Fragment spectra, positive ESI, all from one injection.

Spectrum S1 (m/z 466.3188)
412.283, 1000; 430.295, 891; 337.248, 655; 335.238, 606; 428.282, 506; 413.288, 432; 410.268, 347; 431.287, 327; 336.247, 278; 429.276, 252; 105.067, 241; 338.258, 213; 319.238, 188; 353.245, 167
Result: glycocholic acid, CC(CCC(=O)NCC(=O)O)C1CCC2C3C(O)CC4CC(O)CCC4(C)C3CC(O)C12C or a close isomer (C26H43NO6, [M+H]+). Observed at 14.2 min.
Candidates for C26H43NO6 [M+H]+, with the chance of each: glycocholic acid, CC(CCC(=O)NCC(=O)O)C1CCC2C3C(O)CC4CC(O)CCC4(C)C3CC(O)C12C: 24%; glycohyocholic acid, CC(CCC(=O)NCC(=O)O)C1CCC2C3C(O)C(O)C4CC(O)CCC4(C)C3CCC12C: 12%; CC(CCC(=O)NCC(=O)O)C1CCC2C3(O)CCC4CC(O)CCC4(C)C3CC(O)C12C: 11%; CC(CCC(=O)O)C1CCC2C3C(O)CC4CC(O)CC(C(=O)CN)C4(C)C3CC(O)C12C: 4%; other: 49%

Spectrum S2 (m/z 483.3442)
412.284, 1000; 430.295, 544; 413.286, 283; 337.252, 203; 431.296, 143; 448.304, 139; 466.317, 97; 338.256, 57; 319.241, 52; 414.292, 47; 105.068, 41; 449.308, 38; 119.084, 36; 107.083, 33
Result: glycocholic acid, CC(CCC(=O)NCC(=O)O)C1CCC2C3C(O)CC4CC(O)CCC4(C)C3CC(O)C12C or a close isomer (C26H43NO6, [M+NH4]+). Observed at 14.3 min.
Candidates for C26H43NO6 [M+NH4]+, with the chance of each: glycocholic acid, CC(CCC(=O)NCC(=O)O)C1CCC2C3C(O)CC4CC(O)CCC4(C)C3CC(O)C12C: 36%; CC(CCC(=O)NCC(=O)O)C1CCC2C3(O)CCC4CC(O)CCC4(C)C3CC(O)C12C: 15%; glycohyocholic acid, CC(CCC(=O)NCC(=O)O)C1CCC2C3C(O)C(O)C4CC(O)CCC4(C)C3CCC12C: 13%; CC(CCC(=O)NCC(=O)O)C1CCC2C3CC(O)C4CC(O)CCC4(C)C3CC(O)C12C: 12%; other: 24%

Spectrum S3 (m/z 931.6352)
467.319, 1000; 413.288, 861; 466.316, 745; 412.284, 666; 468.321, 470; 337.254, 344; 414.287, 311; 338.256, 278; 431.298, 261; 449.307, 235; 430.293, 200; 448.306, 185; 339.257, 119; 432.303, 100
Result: Ion formula C52H87N2O12+; adduct and structure open. Class: Steroids and steroid derivatives. Observed at 14.3 min.
Candidates for C26H43NO6 [2M+H]+, with the chance of each: glycocholic acid, CC(CCC(=O)NCC(=O)O)C1CCC2C3C(O)CC4CC(O)CCC4(C)C3CC(O)C12C: 30%; other: 70%

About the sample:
Sample origin: Streptomyces
Acquired on: GCT
Setting: marine sponge-associated
Material: bacterial culture isolated from marine sponge
Data set: Streptomyces from around Sabang island
